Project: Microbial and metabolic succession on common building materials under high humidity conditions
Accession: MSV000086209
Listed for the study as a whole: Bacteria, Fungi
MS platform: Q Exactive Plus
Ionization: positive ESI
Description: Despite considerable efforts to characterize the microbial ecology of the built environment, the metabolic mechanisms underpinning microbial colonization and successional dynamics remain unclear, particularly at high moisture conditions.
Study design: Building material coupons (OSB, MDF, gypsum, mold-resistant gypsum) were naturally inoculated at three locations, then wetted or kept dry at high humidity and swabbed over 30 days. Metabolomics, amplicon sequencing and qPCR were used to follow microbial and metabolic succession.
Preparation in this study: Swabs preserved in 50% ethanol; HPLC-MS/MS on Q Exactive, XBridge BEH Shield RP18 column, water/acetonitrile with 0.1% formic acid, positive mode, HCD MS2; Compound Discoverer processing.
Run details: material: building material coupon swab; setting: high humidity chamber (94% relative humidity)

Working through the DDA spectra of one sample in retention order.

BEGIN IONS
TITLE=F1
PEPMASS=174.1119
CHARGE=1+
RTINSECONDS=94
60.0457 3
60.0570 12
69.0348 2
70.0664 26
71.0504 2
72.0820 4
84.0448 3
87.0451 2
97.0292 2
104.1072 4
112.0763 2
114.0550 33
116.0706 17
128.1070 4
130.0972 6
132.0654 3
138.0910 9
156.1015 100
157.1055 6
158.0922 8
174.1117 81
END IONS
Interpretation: C8H16NO3+; most likely C8H15NO3 as [M+H]+. No structure assigned. Confidence 0.97.
Peak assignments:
- 114.0550 = C5H8NO2+ (loss of C3H8O)
- 116.0706 = C5H10NO2+ (loss of C3H6O)
- 128.1070 = C7H14NO+ (loss of CH2O2)
- 138.0910 = C8H12NO+ (loss of 2 H2O)
- 156.1015 = C8H14NO2+ (loss of H2O)
- 174.1117 = C8H16NO3+ (precursor)
Possible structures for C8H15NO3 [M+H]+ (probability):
- swainsonine, OC1CN2CCCC(O)C2C1O: 0.10
- 1-(hydroxymethyl)-2,3,5,6,7,8-hexahydropyrrolizine-1,2-diol, OCC1(O)C(O)CN2CCCC21: 0.06
- 1,2,3,5,6,7,8,8a-octahydroindolizine-6,7,8-triol, OC1CN2CCCC2C(O)C1O: 0.05
- something else: 0.79

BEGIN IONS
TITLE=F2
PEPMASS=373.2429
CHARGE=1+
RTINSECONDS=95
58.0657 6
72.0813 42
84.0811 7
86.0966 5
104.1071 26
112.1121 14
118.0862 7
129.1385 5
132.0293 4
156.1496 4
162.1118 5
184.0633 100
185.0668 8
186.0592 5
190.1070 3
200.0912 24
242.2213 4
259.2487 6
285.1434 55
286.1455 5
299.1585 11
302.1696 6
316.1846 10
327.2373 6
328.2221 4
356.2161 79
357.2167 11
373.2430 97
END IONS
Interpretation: C17H33N4O5+; most likely C17H32N4O5 as [M+H]+. No structure assigned. Confidence 0.96.
Peak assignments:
- 58.0657 = C3H8N+
- 72.0813 = C4H10N+
- 84.0811 = C5H10N+
- 86.0966 = C5H12N+
- 104.1071 = C5H14NO+
- 112.1121 = C7H14N+
- 118.0862 = C5H12NO2+
- 129.1385 = C7H17N2+
- 132.0293 = C4H6NO4+
- 156.1496 = C8H18N3+
- 162.1118 = C7H16NO3+
- 184.0633 = C11H8N2O+•
- 200.0912 = C9H14NO4+ (loss of C8H19N3O)
- 259.2487 = C13H31N4O+ (loss of C4H2O4)
- 285.1434 = C13H21N2O5+ (loss of C4H12N2)
- 299.1585 = C14H23N2O5+ (loss of C3H10N2)
- 302.1696 = C13H24N3O5+ (loss of C4H9N)
- 327.2373 = C16H31N4O3+ (loss of CH2O2)
- 328.2221 = C16H30N3O4+ (loss of CH3NO)
- 356.2161 = C17H30N3O5+ (loss of NH3)
- 373.2430 = C17H33N4O5+ (precursor)
Possible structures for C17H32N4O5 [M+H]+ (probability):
- Kojistatin A, CCC(C)C(NC(=O)C1OC1C(=O)O)C(=O)NCCCCNCCCN: 0.23
- CC(C)CC(NC(=O)C1OC1C(=O)O)C(=O)N(CCCN)CCCCN: 0.06
- CC(C)CC(NC(=O)C1OC1C(=O)O)C(=O)NCCCCNCCCN (in silico): 0.03
- something else: 0.68

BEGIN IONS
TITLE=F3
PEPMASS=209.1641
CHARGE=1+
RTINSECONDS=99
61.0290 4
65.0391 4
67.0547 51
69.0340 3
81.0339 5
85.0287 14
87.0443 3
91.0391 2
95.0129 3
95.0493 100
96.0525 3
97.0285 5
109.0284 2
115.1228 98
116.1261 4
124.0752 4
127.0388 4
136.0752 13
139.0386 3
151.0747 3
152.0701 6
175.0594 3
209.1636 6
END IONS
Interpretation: C12H21N2O+; most likely C12H20N2O as [M+H]+. No structure assigned. Confidence 0.95.
Peak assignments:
- 67.0547 = C5H7+ (loss of C7H14N2O)
- 81.0339 = C5H5O+ (loss of C7H16N2)
- 95.0493 = C6H7O+ (loss of C6H14N2)
- 115.1228 = C6H15N2+ (loss of C6H6O)
- 136.0752 = C8H10NO+ (loss of C4H11N)
- 209.1636 = C12H21N2O+ (precursor)
Possible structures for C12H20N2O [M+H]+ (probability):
- 1-(2,6-dimethylpiperazin-1-yl)hexa-2,4-dien-1-one, CC=CC=CC(=O)N1C(C)CNCC1C: 0.14
- 1-[(2R,5S)-2,5-dimethylpiperazin-1-yl]hexa-2,4-dien-1-one, CC=CC=CC(=O)N1CC(C)NCC1C: 0.11
- 1-(3,5-dimethylpiperazin-1-yl)hexa-2,4-dien-1-one, CC=CC=CC(=O)N1CC(C)NC(C)C1: 0.04
- something else: 0.71

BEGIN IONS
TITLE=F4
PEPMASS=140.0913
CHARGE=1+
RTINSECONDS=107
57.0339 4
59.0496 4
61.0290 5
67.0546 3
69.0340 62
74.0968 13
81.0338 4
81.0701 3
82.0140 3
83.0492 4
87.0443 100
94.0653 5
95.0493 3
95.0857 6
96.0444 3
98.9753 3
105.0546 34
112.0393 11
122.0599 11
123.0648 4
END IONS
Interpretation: The ion is C4H14NO4+. Confidence 1.00.
Peak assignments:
- 57.0339 = C3H5O+ (loss of CH9NO3)
- 59.0496 = C3H7O+ (loss of CH7NO3)
- 61.0290 = C2H5O2+ (loss of C2H9NO2)
- 69.0340 = C4H5O+ (loss of H9NO3)
- 87.0443 = C4H7O2+ (loss of 2 H2O + NH3)
- 105.0546 = C4H9O3+ (loss of H2O + NH3)

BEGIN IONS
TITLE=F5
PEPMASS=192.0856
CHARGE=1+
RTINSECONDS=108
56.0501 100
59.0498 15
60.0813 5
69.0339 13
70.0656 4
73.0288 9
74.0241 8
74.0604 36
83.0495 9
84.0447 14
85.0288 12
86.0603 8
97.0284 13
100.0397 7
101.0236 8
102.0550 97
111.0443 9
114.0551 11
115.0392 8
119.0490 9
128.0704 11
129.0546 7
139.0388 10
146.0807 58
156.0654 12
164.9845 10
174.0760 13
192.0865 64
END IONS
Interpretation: C7H14NO5+; most likely C7H13NO5 as [M+H]+. No structure assigned. Class: Carboxylic acids and derivatives. Confidence 0.97.
Peak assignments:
- 56.0501 = C3H6N+ (loss of C4H8O5)
- 59.0498 = C3H7O+ (loss of C4H7NO4)
- 60.0813 = C3H10N+ (loss of C4H4O5)
- 69.0339 = C4H5O+ (loss of C3H9NO4)
- 70.0656 = C4H8N+ (loss of C3H6O5)
- 73.0288 = C3H5O2+ (loss of C4H9NO3)
- 74.0241 = C2H4NO2+ (loss of C5H10O3)
- 74.0604 = C3H8NO+ (loss of C4H6O4)
- 83.0495 = C5H7O+ (loss of C2H7NO4)
- 84.0447 = C4H6NO+ (loss of C3H8O4)
- 85.0288 = C4H5O2+ (loss of C3H9NO3)
- 86.0603 = C4H8NO+ (loss of C3H6O4)
- 97.0284 = C5H5O2+ (loss of C2H9NO3)
- 100.0397 = C4H6NO2+ (loss of C3H8O3)
- 101.0236 = C4H5O3+ (loss of C3H9NO2)
- 102.0550 = C4H8NO2+ (loss of C3H6O3)
- 111.0443 = C6H7O2+ (loss of CH7NO3)
- 114.0551 = C5H8NO2+ (loss of C2H6O3)
- 115.0392 = C5H7O3+ (loss of C2H7NO2)
- 128.0704 = C6H10NO2+ (loss of CH2O2 + H2O)
- 129.0546 = C6H9O3+ (loss of CH5NO2)
- 139.0388 = C7H7O3+ (loss of 2 H2O + NH3)
- 146.0807 = C6H12NO3+ (loss of CH2O2)
- 156.0654 = C7H10NO3+ (loss of 2 H2O)
- 174.0760 = C7H12NO4+ (loss of H2O)
- 192.0865 = C7H14NO5+ (precursor)
Possible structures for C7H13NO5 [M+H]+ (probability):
- 2-amino-4-(2-hydroxypropanoyloxy)butanoic acid, CC(O)C(=O)OCCC(N)C(=O)O: 0.08
- NC(CCOCCC(=O)O)C(=O)O (in silico): 0.06
- something else: 0.86

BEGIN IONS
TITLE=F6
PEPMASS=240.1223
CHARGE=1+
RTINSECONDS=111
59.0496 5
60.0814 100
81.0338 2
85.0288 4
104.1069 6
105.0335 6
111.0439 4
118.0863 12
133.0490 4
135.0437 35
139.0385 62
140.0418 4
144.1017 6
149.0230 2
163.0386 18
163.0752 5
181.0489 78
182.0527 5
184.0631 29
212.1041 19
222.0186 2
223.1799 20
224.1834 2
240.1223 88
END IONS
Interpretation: The ion is C12H18NO4+. Confidence 1.00.
Peak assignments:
- 59.0496 = C3H7O+ (loss of C9H11NO3)
- 60.0814 = C3H10N+ (loss of C9H8O4)
- 104.1069 = C5H14NO+ (loss of C7H4O3)
- 105.0335 = C7H5O+ (loss of C5H13NO3)
- 111.0439 = C6H7O2+ (loss of C6H11NO2)
- 118.0863 = C5H12NO2+ (loss of C7H6O2)
- 133.0490 = C5H9O4+ (loss of C7H9N)
- 135.0437 = C8H7O2+ (loss of C4H11NO2)
- 139.0385 = C7H7O3+ (loss of C5H11NO)
- 144.1017 = C7H14NO2+ (loss of C5H4O2)
- 163.0386 = C9H7O3+ (loss of C3H11NO)
- 163.0752 = C10H11O2+ (loss of C2H7NO2)
- 181.0489 = C9H9O4+ (loss of C3H9N)
- 212.1041 = C11H16O4+•
- 240.1223 = C12H18NO4+ (precursor)
Possible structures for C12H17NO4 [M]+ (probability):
- 3-(3,4-dihydroxyphenyl)-2-(trimethylazaniumyl)propanoate, C[N+](C)(C)C(Cc1ccc(O)c(O)c1)C(=O)[O-]: 0.40
- something else: 0.60

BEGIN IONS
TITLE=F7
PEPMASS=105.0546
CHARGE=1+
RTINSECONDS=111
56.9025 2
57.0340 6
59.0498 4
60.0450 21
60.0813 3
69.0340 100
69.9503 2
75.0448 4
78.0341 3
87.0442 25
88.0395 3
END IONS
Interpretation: C4H9O3+; most likely C4H8O3 as [M+H]+. No structure assigned. Confidence 0.93.
Peak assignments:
- 57.0340 = C3H5O+ (loss of CH4O2)
- 59.0498 = C3H7O+ (loss of CH2O2)
- 69.0340 = C4H5O+ (loss of 2 H2O)
- 75.0448 = C3H7O2+ (loss of CH2O)
- 87.0442 = C4H7O2+ (loss of H2O)

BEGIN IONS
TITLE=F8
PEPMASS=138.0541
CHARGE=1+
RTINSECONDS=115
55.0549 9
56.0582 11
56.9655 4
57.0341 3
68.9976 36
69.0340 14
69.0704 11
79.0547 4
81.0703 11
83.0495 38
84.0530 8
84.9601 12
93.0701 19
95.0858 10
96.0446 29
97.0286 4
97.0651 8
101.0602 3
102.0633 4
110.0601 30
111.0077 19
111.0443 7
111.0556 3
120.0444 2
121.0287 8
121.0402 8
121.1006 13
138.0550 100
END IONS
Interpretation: The ion is C7H8NO2+. May be an in-source fragment. Confidence 0.97.
Peak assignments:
- 55.0549 = C4H7+ (loss of C3HNO2)
- 57.0341 = C3H5O+ (loss of C4H3NO)
- 68.9976 = C3HO2+ (loss of C4H7N)
- 69.0340 = C4H5O+ (loss of C3H3NO)
- 79.0547 = C6H7+ (loss of CHNO2)
- 83.0495 = C5H7O+ (loss of C2HNO)
- 96.0446 = C5H6NO+ (loss of C2H2O)
- 97.0286 = C5H5O2+ (loss of C2H3N)
- 110.0601 = C6H8NO+ (loss of CO)
- 111.0443 = C6H7O2+ (loss of HCN)
- 120.0444 = C7H6NO+ (loss of H2O)
- 121.0287 = C7H5O2+ (loss of NH3)
- 138.0550 = C7H8NO2+ (precursor)

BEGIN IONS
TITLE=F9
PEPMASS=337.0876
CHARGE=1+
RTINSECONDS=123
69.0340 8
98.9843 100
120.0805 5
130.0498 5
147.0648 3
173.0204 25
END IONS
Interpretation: C9H22O11P+; most likely C9H21O11P as [M+H]+. No structure assigned. Confidence 0.94.
Peak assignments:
- 69.0340 = C4H5O+
- 98.9843 = H4O4P+
- 173.0204 = C3H10O6P+ (loss of C6H12O5)
Possible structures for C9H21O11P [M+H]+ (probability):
- O=P(O)(OCC(O)CO)OCC(O)C(O)C(O)C(O)CO (in silico): 0.17
- something else: 0.83

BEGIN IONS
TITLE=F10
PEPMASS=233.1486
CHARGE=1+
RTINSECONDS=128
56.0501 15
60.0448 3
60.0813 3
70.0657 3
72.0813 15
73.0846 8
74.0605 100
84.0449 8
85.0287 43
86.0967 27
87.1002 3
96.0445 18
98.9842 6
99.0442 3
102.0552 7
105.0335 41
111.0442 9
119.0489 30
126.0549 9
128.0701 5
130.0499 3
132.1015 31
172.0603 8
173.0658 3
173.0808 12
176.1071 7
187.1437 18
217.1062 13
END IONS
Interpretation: Tentative composition C10H21N2O4+. Class: Carboxylic acids and derivatives. Confidence 0.59.
Peak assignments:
- 56.0501 = C3H6N+ (loss of C7H15NO4)
- 72.0813 = C4H10N+ (loss of C6H11NO4)
- 74.0605 = C3H8NO+ (loss of C7H13NO3)
- 84.0449 = C4H6NO+ (loss of C6H15NO3)
- 85.0287 = C4H5O2+ (loss of C6H16N2O2)
- 86.0967 = C5H12N+ (loss of C5H9NO4)
- 96.0445 = C5H6NO+ (loss of C5H15NO3)
- 102.0552 = C4H8NO2+ (loss of C6H13NO2)
- 105.0335 = C7H5O+ (loss of C3H16N2O3)
- 111.0442 = C6H7O2+ (loss of C4H14N2O2)
- 119.0489 = C8H7O+ (loss of C2H14N2O3)
- 126.0549 = C6H8NO2+ (loss of C4H13NO2)
- 128.0701 = C6H10NO2+ (loss of C4H11NO2)
- 132.1015 = C6H14NO2+ (loss of C4H7NO2)
- 173.0808 = C8H13O4+ (loss of C2H8N2)
- 187.1437 = C9H19N2O2+ (loss of CH2O2)

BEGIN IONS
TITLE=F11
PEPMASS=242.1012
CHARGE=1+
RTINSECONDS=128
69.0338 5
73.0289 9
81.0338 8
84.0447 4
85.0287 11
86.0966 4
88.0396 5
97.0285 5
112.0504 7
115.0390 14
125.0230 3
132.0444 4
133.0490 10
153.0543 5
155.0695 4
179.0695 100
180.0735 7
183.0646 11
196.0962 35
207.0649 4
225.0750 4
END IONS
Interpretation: C11H16NO5+; most likely C11H15NO5 as [M+H]+. No structure assigned. Confidence 0.96.
Peak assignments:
- 69.0338 = C4H5O+ (loss of C7H11NO4)
- 73.0289 = C3H5O2+ (loss of C8H11NO3)
- 81.0338 = C5H5O+ (loss of C6H11NO4)
- 85.0287 = C4H5O2+ (loss of C7H11NO3)
- 86.0966 = C5H12N+ (loss of C6H4O5)
- 88.0396 = C3H6NO2+ (loss of C8H10O3)
- 97.0285 = C5H5O2+ (loss of C6H11NO3)
- 115.0390 = C5H7O3+ (loss of C6H9NO2)
- 133.0490 = C5H9O4+ (loss of C6H7NO)
- 153.0543 = C8H9O3+ (loss of C3H7NO2)
- 155.0695 = C8H11O3+ (loss of C3H5NO2)
- 179.0695 = C10H11O3+ (loss of CH5NO2)
- 183.0646 = C9H11O4+ (loss of C2H5NO)
- 196.0962 = C10H14NO3+ (loss of CH2O2)
- 207.0649 = C11H11O4+ (loss of H2O + NH3)

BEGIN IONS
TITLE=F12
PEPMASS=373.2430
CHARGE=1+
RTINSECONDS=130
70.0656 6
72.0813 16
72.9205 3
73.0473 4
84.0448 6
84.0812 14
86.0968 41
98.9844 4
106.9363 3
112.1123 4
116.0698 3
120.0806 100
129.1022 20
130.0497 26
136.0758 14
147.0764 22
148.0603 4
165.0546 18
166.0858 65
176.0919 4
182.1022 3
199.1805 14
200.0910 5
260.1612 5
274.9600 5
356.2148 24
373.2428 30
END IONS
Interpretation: C17H33N4O5+; most likely C17H32N4O5 as [M+H]+. No structure assigned. Confidence 0.83.
Peak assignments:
- 70.0656 = C4H8N+
- 72.0813 = C4H10N+
- 84.0448 = C4H6NO+
- 84.0812 = C5H10N+
- 86.0968 = C5H12N+
- 112.1123 = C7H14N+
- 120.0806 = C8H10N+
- 129.1022 = C6H13N2O+
- 130.0497 = C5H8NO3+
- 136.0758 = C8H10NO+
- 147.0764 = C5H11N2O3+
- 148.0603 = C5H10NO4+
- 165.0546 = C9H9O3+
- 166.0858 = C9H12NO2+
- 199.1805 = C11H23N2O+ (loss of C6H10N2O4)
- 200.0910 = C9H14NO4+ (loss of C8H19N3O)
- 260.1612 = C11H22N3O4+ (loss of C6H11NO)
- 373.2428 = C17H33N4O5+ (precursor)
Possible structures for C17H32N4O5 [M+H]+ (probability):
- Leu-Leu-Gln, CC(C)CC(N)C(=O)NC(CC(C)C)C(=O)NC(CCC(N)=O)C(=O)O: 0.21
- Ile-Ile-Gln, CCC(C)C(N)C(=O)NC(C(=O)NC(CCC(N)=O)C(=O)O)C(C)CC: 0.11
- Ile-Leu-Gln, CCC(C)C(N)C(=O)NC(CC(C)C)C(=O)NC(CCC(N)=O)C(=O)O: 0.08
- Leu-Ile-Gln, CCC(C)C(NC(=O)C(N)CC(C)C)C(=O)NC(CCC(N)=O)C(=O)O: 0.04
- something else: 0.56

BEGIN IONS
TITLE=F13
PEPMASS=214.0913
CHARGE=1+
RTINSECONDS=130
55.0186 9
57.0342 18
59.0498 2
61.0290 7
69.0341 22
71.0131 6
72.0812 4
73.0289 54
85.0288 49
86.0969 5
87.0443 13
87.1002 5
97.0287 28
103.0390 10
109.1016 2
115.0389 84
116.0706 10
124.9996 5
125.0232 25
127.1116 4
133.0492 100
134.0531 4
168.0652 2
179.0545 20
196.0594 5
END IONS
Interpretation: The ion is C6H16NO7+. Confidence 1.00.
Peak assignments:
- 55.0186 = C3H3O+ (loss of C3H13NO6)
- 57.0342 = C3H5O+ (loss of C3H11NO6)
- 61.0290 = C2H5O2+ (loss of C4H11NO5)
- 69.0341 = C4H5O+ (loss of C2H11NO6)
- 71.0131 = C3H3O2+ (loss of C3H13NO5)
- 73.0289 = C3H5O2+ (loss of C3H11NO5)
- 85.0288 = C4H5O2+ (loss of C2H11NO5)
- 87.0443 = C4H7O2+ (loss of C2H9NO5)
- 97.0287 = C5H5O2+ (loss of CH11NO5)
- 103.0390 = C4H7O3+ (loss of C2H9NO4)
- 115.0389 = C5H7O3+ (loss of CH9NO4)
- 125.0232 = C6H5O3+ (loss of H11NO4)
- 133.0492 = C5H9O4+ (loss of CH7NO3)
- 179.0545 = C6H11O6+ (loss of H2O + NH3)

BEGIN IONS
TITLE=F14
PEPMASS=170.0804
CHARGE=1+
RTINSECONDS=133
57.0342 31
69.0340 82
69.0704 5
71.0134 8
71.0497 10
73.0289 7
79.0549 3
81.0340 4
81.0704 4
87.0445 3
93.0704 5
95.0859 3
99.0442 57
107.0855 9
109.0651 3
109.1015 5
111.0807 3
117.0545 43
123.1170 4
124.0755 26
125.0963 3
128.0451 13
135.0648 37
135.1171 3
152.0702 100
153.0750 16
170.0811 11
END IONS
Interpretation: C8H12NO3+; most likely C8H11NO3 as [M+H]+. No structure assigned. Confidence 0.76.
Peak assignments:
- 57.0342 = C3H5O+ (loss of C5H7NO2)
- 69.0340 = C4H5O+ (loss of C4H7NO2)
- 69.0704 = C5H9+ (loss of C3H3NO3)
- 71.0134 = C3H3O2+ (loss of C5H9NO)
- 71.0497 = C4H7O+ (loss of C4H5NO2)
- 73.0289 = C3H5O2+ (loss of C5H7NO)
- 81.0340 = C5H5O+ (loss of C3H7NO2)
- 93.0704 = C7H9+ (loss of CH3NO3)
- 99.0442 = C5H7O2+ (loss of C3H5NO)
- 117.0545 = C5H9O3+ (loss of C3H3N)
- 124.0755 = C7H10NO+ (loss of CH2O2)
- 152.0702 = C8H10NO2+ (loss of H2O)
- 170.0811 = C8H12NO3+ (precursor)

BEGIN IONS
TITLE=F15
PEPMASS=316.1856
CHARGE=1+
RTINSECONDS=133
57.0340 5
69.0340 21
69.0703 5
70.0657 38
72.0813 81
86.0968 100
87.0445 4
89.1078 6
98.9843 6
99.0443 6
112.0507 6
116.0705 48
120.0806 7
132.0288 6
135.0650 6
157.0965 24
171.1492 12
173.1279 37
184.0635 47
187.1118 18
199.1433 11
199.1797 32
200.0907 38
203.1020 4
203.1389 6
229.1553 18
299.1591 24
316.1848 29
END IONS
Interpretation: C14H26N3O5+; most likely C14H25N3O5 as [M+H]+. No structure assigned. Class: Carboxylic acids and derivatives. Confidence 0.81.
Peak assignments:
- 57.0340 = C3H5O+
- 69.0340 = C4H5O+
- 69.0703 = C5H9+
- 70.0657 = C4H8N+
- 72.0813 = C4H10N+
- 86.0968 = C5H12N+
- 87.0445 = C4H7O2+
- 89.1078 = C4H13N2+
- 99.0443 = C5H7O2+
- 112.0507 = C4H6N3O+
- 116.0705 = C5H10NO2+
- 120.0806 = C8H10N+ (loss of C6H16N2O5)
- 132.0288 = C4H6NO4+ (loss of C10H20N2O)
- 135.0650 = C5H11O4+ (loss of C9H15N3O)
- 157.0965 = C7H13N2O2+ (loss of C7H13NO3)
- 171.1492 = C9H19N2O+ (loss of C5H7NO4)
- 173.1279 = C8H17N2O2+ (loss of C6H9NO3)
- 184.0635 = C11H8N2O+•
- 187.1118 = C13H15O+ (loss of CH11N3O4)
- 199.1433 = C10H19N2O2+ (loss of C4H7NO3)
- 199.1797 = C11H23N2O+ (loss of C3H3NO4)
- 200.0907 = C9H14NO4+ (loss of C5H12N2O)
- 203.1020 = C8H15N2O4+ (loss of C6H11NO)
- 203.1389 = C9H19N2O3+ (loss of C5H7NO2)
- 229.1553 = C11H21N2O3+ (loss of C3H5NO2)
- 299.1591 = C14H23N2O5+ (loss of NH3)
- 316.1848 = C14H26N3O5+ (precursor)
Possible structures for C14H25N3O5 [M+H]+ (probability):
- Leu-Ser-Pro, CC(C)CC(N)C(=O)NC(CO)C(=O)N1CCCC1C(=O)O: 0.21
- Ser-Leu-Pro, CC(C)CC(NC(=O)C(N)CO)C(=O)N1CCCC1C(=O)O: 0.16
- Ser-Ile-Pro, CCC(C)C(NC(=O)C(N)CO)C(=O)N1CCCC1C(=O)O: 0.08
- CC(C)CC(NC(=O)C1OC1C(=O)O)C(=O)NCCCCN: 0.05
- Ile-Ser-Pro, CCC(C)C(N)C(=O)NC(CO)C(=O)N1CCCC1C(=O)O: 0.05
- something else: 0.45

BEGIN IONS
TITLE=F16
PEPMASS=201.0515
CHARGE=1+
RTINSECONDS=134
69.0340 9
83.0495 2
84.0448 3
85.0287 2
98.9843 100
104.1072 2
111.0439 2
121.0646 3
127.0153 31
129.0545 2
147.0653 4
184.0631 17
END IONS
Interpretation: C5H14O6P+; most likely C5H13O6P as [M+H]+. No structure assigned. Confidence 0.92.
Peak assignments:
- 69.0340 = C4H5O+ (loss of CH9O5P)
- 98.9843 = H4O4P+ (loss of C5H10O2)
- 127.0153 = C2H8O4P+ (loss of C3H6O2)
Possible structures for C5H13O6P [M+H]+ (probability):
- 1,3-dihydroxypropan-2-yl ethyl hydrogen phosphate, CCOP(=O)(O)OC(CO)CO: 0.28
- 2,3-dihydroxypropyl ethyl hydrogen phosphate, CCOP(=O)(O)OCC(O)CO: 0.21
- something else: 0.51

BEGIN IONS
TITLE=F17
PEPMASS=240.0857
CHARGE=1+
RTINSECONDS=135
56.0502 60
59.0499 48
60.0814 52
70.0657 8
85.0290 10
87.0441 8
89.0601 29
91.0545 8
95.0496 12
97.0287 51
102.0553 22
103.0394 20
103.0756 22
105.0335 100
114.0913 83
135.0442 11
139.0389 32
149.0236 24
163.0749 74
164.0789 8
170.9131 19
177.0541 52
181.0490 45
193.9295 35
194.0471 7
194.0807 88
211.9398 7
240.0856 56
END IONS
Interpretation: C11H14NO5+; most likely C11H13NO5 as [M+H]+. No structure assigned. Confidence 0.86.
Peak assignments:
- 56.0502 = C3H6N+ (loss of C8H8O5)
- 59.0499 = C3H7O+ (loss of C8H7NO4)
- 60.0814 = C3H10N+ (loss of C8H4O5)
- 70.0657 = C4H8N+ (loss of C7H6O5)
- 85.0290 = C4H5O2+ (loss of C7H9NO3)
- 87.0441 = C4H7O2+ (loss of C7H7NO3)
- 89.0601 = C4H9O2+ (loss of C7H5NO3)
- 91.0545 = C7H7+ (loss of C4H7NO5)
- 95.0496 = C6H7O+ (loss of C5H7NO4)
- 97.0287 = C5H5O2+ (loss of C6H9NO3)
- 102.0553 = C4H8NO2+ (loss of C7H6O3)
- 103.0394 = C4H7O3+ (loss of C7H7NO2)
- 103.0756 = C5H11O2+ (loss of C6H3NO3)
- 105.0335 = C7H5O+ (loss of C4H9NO4)
- 135.0442 = C8H7O2+ (loss of C3H7NO3)
- 139.0389 = C7H7O3+ (loss of C4H7NO2)
- 149.0236 = C8H5O3+ (loss of C3H9NO2)
- 163.0749 = C10H11O2+ (loss of CH3NO3)
- 177.0541 = C10H9O3+ (loss of CH5NO2)
- 181.0490 = C9H9O4+ (loss of C2H5NO)
- 194.0807 = C10H12NO3+ (loss of CH2O2)
- 240.0856 = C11H14NO5+ (precursor)

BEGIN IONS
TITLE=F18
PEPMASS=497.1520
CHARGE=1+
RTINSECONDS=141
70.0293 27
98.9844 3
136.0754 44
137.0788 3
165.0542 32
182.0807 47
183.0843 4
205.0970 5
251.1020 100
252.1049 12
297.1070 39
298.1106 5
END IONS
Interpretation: Unknown.

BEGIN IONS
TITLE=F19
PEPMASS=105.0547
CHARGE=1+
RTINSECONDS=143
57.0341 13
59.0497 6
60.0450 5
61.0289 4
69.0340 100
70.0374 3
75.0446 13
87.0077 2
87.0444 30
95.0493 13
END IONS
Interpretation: The ion is C4H9O3+. Confidence 1.00.
Peak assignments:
- 57.0341 = C3H5O+ (loss of CH4O2)
- 59.0497 = C3H7O+ (loss of CH2O2)
- 69.0340 = C4H5O+ (loss of 2 H2O)
- 75.0446 = C3H7O2+ (loss of CH2O)
- 87.0444 = C4H7O2+ (loss of H2O)

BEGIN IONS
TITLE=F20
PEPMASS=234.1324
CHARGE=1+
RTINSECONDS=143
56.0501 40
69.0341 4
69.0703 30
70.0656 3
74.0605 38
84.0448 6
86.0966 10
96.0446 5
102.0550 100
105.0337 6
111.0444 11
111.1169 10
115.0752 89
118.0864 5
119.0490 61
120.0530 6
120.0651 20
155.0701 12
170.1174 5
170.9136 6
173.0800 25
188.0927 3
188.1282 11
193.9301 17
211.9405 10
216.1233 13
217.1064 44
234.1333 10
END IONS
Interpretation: C10H20NO5+; most likely C10H19NO5 as [M+H]+. No structure assigned. Class: Carboxylic acids and derivatives. Confidence 0.98.
Peak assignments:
- 56.0501 = C3H6N+ (loss of C7H14O5)
- 69.0703 = C5H9+ (loss of C5H11NO5)
- 74.0605 = C3H8NO+ (loss of C7H12O4)
- 84.0448 = C4H6NO+ (loss of C6H14O4)
- 86.0966 = C5H12N+ (loss of C5H8O5)
- 96.0446 = C5H6NO+ (loss of C5H14O4)
- 102.0550 = C4H8NO2+ (loss of C6H12O3)
- 105.0337 = C7H5O+ (loss of C3H15NO4)
- 111.0444 = C6H7O2+ (loss of C4H13NO3)
- 111.1169 = C8H15+ (loss of C2H5NO5)
- 115.0752 = C6H11O2+ (loss of C4H9NO3)
- 118.0864 = C5H12NO2+ (loss of C5H8O3)
- 119.0490 = C8H7O+ (loss of C2H13NO4)
- 120.0651 = C4H10NO3+ (loss of C6H10O2)
- 155.0701 = C8H11O3+ (loss of C2H9NO2)
- 170.1174 = C9H16NO2+ (loss of CH2O2 + H2O)
- 173.0800 = C8H13O4+ (loss of C2H7NO)
- 188.1282 = C9H18NO3+ (loss of CH2O2)
- 216.1233 = C10H18NO4+ (loss of H2O)
- 217.1064 = C10H17O5+ (loss of NH3)
- 234.1333 = C10H20NO5+ (precursor)
